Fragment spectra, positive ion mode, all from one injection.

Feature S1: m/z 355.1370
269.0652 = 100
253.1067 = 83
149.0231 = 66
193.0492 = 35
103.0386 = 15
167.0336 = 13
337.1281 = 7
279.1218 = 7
C17H23O8+; most likely C17H22O8 as [M+H]+. No structure assigned. (p = 0.89). It comes off at 630 s.
Peak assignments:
103.0386 C4H7O3+
149.0231 C8H5O3+
167.0336 C8H7O4+
193.0492 C10H9O4+
253.1067 C13H17O5+
269.0652 C12H13O7+
279.1218 C15H19O5+
337.1281 C17H21O7+

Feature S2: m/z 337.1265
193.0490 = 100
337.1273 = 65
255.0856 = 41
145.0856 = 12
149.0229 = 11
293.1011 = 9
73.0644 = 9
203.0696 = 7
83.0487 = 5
Best ion formula, uncertain: C17H21O7+. (p = 0.71). It comes off at 617 s.
Peak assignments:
73.0644 C4H9O+
83.0487 C5H7O+
145.0856 C7H13O3+
149.0229 C8H5O3+
193.0490 C10H9O4+
203.0696 C12H11O3+
255.0856 C12H15O6+
293.1011 C15H17O6+
337.1273 precursor

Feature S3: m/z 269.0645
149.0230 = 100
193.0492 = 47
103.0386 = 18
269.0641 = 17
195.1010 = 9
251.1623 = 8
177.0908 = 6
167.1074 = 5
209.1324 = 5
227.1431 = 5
C12H13O7+; most likely C12H12O7 as [M+H]+. No structure assigned. (p = 0.92). It comes off at 626 s.
Peak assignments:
103.0386 C4H7O3+
149.0230 C8H5O3+
193.0492 C10H9O4+
269.0641 precursor

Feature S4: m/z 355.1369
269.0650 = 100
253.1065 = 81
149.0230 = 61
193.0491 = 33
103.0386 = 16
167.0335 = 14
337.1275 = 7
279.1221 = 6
C17H23O8+; most likely C17H22O8 as [M+H]+. No structure assigned. (p = 0.89). It comes off at 629 s.
Peak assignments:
103.0386 C4H7O3+
149.0230 C8H5O3+
167.0335 C8H7O4+
193.0491 C10H9O4+
253.1065 C13H17O5+
269.0650 C12H13O7+
279.1221 C15H19O5+
337.1275 C17H21O7+

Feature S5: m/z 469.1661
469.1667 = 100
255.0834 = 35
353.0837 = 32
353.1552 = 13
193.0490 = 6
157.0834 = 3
C20H30NaO11+; most likely C20H30O11 as [M+Na]+. No structure assigned. Class: Carboxylic acids and derivatives. (p = 0.94). It comes off at 627 s.
Peak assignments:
157.0834 C6H14NaO3+
193.0490 C10H9O4+
255.0834 C10H16NaO6+
353.0837 C14H18NaO9+
353.1552 C16H26NaO7+
469.1667 precursor

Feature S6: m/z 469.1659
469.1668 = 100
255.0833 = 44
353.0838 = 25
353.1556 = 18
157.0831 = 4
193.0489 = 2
C20H30NaO11+; most likely C20H30O11 as [M+Na]+. No structure assigned. (p = 0.94). It comes off at 631 s.
Peak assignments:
157.0831 C6H14NaO3+
193.0489 C10H9O4+
255.0833 C10H16NaO6+
353.0838 C14H18NaO9+
353.1556 C16H26NaO7+
469.1668 precursor

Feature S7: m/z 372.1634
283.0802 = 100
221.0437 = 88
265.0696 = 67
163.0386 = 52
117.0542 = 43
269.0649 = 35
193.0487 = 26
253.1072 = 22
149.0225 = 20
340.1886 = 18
Ion formula C17H26NO8+; adduct and structure open. Another ion of the same compound would help confirm this. (p = 0.94). It comes off at 630 s.
Peak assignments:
117.0542 C5H9O3+
149.0225 C8H5O3+
163.0386 C9H7O3+
193.0487 C10H9O4+
269.0649 C12H13O7+
283.0802 C13H15O7+

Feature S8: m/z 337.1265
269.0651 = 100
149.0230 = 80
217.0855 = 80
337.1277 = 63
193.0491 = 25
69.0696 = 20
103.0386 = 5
Ion formula C17H21O7+; adduct and structure open. (p = 0.97). It comes off at 630 s.
Peak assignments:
69.0696 C5H9+
103.0386 C4H7O3+
149.0230 C8H5O3+
193.0491 C10H9O4+
217.0855 C13H13O3+
269.0651 C12H13O7+
337.1277 precursor

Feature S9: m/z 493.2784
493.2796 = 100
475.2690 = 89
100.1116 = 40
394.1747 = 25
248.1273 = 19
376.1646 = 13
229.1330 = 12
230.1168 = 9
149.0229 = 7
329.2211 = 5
C28H37N4O4+; most likely C28H36N4O4 as [M+H]+. No structure assigned. (p = 0.95). It comes off at 616 s.
Peak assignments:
100.1116 C6H14N+
149.0229 C8H5O3+
229.1330 C14H17N2O+
230.1168 C14H16NO2+
248.1273 C14H18NO3+
329.2211 C20H29N2O2+
376.1646 C22H22N3O3+
394.1747 C22H24N3O4+
475.2690 C28H35N4O3+
493.2796 precursor
Ranked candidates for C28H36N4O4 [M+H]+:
O=C1NCCCCCCNC(=O)c2cccc(c2)C(=O)NCCCCCCNC(=O)c2cccc1c2: 0.22
O=C1NCCCCCCNC(=O)c2ccc(cc2)C(=O)NCCCCCCNC(=O)c2ccc1cc2: 0.06
not listed: 0.72

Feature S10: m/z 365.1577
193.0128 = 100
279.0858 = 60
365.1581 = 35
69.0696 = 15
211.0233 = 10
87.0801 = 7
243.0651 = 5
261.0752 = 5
Best ion formula, uncertain: C19H25O7+. (p = 0.83). It comes off at 620 s.
Peak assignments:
69.0696 C5H9+
87.0801 C5H11O+
193.0128 C9H5O5+
211.0233 C9H7O6+
261.0752 C14H13O5+
279.0858 C14H15O6+
365.1581 precursor

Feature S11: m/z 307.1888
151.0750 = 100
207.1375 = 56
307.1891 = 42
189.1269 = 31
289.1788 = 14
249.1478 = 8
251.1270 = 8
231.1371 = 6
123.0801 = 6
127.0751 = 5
Ion formula C18H27O4+; adduct and structure open. (p = 1.00). It comes off at 632 s.
Peak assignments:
123.0801 C8H11O+
127.0751 C7H11O2+
151.0750 C9H11O2+
189.1269 C13H17O+
207.1375 C13H19O2+
231.1371 C15H19O2+
249.1478 C15H21O3+
251.1270 C14H19O4+
289.1788 C18H25O3+
307.1891 precursor

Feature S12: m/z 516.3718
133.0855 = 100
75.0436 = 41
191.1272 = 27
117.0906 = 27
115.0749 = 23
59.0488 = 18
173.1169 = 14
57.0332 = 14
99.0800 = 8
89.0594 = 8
C24H54NO10+; most likely C24H50O10 as [M+NH4]+. No structure assigned. (p = 0.94). It comes off at 630 s.
Peak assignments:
57.0332 C3H5O+
59.0488 C3H7O+
75.0436 C3H7O2+
89.0594 C4H9O2+
99.0800 C6H11O+
115.0749 C6H11O2+
117.0906 C6H13O2+
133.0855 C6H13O3+
173.1169 C9H17O3+
191.1272 C9H19O4+

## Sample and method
Source given for the study: environmental samples
Mass spectrometer: LTQ Orbitrap Elite
Extract: solid phase extraction, PPL 200 mg
Material: bulk seawater dissolved organic matter
Dataset: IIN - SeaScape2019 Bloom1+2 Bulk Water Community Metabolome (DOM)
